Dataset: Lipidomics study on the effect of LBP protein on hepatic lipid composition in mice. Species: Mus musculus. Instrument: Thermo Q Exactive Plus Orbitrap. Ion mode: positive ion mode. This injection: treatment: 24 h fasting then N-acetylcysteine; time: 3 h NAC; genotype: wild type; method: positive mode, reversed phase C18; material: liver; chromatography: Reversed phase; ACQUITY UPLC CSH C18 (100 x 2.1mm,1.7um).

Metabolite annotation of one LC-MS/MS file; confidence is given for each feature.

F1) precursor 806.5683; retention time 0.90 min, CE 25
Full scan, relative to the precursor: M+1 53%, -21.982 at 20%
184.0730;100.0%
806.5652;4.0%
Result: Lipid PC 38:6 (C46H80NO8P, [M+H]+); chains and positions are not fixed. (p = 0.97)

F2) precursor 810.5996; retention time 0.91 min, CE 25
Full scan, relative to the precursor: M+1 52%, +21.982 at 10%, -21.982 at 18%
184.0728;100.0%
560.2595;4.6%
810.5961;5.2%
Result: Lipid: PC 38:4 (C46H84NO8P, [M+H]+).

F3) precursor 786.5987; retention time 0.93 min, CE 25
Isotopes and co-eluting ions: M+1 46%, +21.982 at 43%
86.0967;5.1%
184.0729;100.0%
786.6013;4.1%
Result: Level 3: PC 36:2 | C44H84NO8P | [M+H]+. Sum composition; the individual chains are not resolved.

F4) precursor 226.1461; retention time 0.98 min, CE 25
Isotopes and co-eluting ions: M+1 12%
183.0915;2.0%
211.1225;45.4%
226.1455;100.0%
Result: Unassigned.

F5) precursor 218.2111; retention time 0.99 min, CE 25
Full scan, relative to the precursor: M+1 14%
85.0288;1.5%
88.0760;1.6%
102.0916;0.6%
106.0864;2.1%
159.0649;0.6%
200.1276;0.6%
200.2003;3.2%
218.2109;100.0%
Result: Ion formula C12H28NO2+; adduct and structure open. (p = 0.99).
Possible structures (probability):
Dodecanoic acid, CCCCCCCCCCCC(=O)O as [M+NH4]+: 0.30
2-[2-hydroxyethyl(octyl)amino]ethanol, CCCCCCCCN(CCO)CCO as [M+H]+: 0.18
something else: 0.52

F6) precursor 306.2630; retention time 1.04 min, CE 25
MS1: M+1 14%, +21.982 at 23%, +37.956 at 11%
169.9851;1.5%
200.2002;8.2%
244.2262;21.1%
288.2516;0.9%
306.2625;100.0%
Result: Unassigned.

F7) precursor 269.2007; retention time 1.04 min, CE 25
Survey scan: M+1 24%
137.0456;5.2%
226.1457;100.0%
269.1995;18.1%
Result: Unassigned.

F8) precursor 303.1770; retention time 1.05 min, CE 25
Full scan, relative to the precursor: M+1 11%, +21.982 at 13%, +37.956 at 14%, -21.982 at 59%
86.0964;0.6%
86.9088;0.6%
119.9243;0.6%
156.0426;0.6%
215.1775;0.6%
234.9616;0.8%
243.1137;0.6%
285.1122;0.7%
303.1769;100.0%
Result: No confident match or formula.

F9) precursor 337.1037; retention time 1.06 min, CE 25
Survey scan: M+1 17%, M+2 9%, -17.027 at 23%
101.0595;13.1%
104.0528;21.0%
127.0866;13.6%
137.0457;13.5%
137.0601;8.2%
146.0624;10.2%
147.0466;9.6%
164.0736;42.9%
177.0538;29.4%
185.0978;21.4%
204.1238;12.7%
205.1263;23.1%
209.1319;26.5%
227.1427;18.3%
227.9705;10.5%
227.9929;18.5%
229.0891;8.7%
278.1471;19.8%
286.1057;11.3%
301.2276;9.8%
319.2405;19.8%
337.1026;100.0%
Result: No annotation.

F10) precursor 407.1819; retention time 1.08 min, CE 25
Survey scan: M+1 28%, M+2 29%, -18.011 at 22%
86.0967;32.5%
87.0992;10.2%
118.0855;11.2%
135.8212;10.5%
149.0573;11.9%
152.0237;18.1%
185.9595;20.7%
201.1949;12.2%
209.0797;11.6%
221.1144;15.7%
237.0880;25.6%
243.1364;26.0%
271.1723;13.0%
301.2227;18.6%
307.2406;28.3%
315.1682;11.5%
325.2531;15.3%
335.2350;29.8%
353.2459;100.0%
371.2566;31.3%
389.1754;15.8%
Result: No annotation.

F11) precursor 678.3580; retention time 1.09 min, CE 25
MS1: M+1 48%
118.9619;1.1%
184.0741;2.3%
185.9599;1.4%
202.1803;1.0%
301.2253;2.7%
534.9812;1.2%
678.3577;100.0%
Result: Unknown.

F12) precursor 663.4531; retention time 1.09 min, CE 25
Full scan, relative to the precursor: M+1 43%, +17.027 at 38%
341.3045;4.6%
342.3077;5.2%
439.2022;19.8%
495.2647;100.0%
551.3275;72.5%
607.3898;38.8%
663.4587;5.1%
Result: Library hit: Tris(2,4-di-tert-butylphenyl)phosphate; C42H63O4P; [M+H]+; CC(C)(C)c1ccc(OP(=O)(Oc2ccc(C(C)(C)C)cc2C(C)(C)C)Oc2ccc(C(C)(C)C)cc2C(C)(C)C)c(C(C)(C)C)c1. Belongs to Organic phosphoric acids and derivatives.

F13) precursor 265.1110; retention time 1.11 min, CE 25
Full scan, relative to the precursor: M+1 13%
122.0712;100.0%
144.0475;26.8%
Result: Ion formula C12H17N4OS+; adduct and structure open. Likely class: Diazines. (p = 1.00)

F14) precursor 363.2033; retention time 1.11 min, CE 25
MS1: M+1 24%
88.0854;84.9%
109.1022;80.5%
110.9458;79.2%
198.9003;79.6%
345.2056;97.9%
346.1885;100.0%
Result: Unassigned.

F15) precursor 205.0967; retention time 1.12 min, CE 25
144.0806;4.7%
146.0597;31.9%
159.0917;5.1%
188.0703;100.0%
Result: C11H12N2O2, seen as [M+H]+. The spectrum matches Tryptophan, C(N)(Cc1c[nH]c2ccccc12)C(=O)O (MSI level 2). The isomer O=C(O)CNCc1c[nH]c2ccccc12 fits about as well. (Organoheterocyclic compounds / Indoles and derivatives)

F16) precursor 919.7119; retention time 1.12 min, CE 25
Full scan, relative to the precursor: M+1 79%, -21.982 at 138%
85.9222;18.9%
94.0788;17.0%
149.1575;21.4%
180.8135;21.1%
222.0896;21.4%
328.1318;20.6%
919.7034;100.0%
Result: Unassigned.

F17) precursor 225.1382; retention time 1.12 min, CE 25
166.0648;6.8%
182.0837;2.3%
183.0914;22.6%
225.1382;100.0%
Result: Ion C15H17N2+, likely [M+H]+ of C15H16N2; structure open. (p = 0.99)

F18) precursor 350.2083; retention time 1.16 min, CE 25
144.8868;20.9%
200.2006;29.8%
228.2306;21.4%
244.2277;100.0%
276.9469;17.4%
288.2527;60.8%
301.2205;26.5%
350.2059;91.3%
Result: No annotation.

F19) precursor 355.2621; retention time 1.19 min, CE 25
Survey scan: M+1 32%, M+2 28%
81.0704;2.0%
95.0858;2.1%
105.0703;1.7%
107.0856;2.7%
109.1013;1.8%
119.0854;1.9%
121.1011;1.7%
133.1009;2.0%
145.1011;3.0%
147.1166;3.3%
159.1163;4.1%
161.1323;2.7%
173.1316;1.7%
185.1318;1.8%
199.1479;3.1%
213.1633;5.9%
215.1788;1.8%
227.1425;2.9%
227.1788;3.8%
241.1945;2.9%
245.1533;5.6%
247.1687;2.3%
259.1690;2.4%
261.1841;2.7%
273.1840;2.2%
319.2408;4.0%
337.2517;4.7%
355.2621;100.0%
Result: Ion formula C24H35O2+; adduct and structure open. Likely class: Steroids and steroid derivatives. (p = 1.00)

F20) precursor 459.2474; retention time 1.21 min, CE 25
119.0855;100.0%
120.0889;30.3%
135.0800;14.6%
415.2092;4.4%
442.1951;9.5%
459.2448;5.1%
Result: No annotation.

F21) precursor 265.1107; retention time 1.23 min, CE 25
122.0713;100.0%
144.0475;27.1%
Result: Ion formula C12H17N4OS+; adduct and structure open. Likely class: Diazines. (p = 1.00)

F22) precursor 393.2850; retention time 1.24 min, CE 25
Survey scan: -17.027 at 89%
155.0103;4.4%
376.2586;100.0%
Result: Ion formula probably C21H37N4O3+. (p = 0.72)
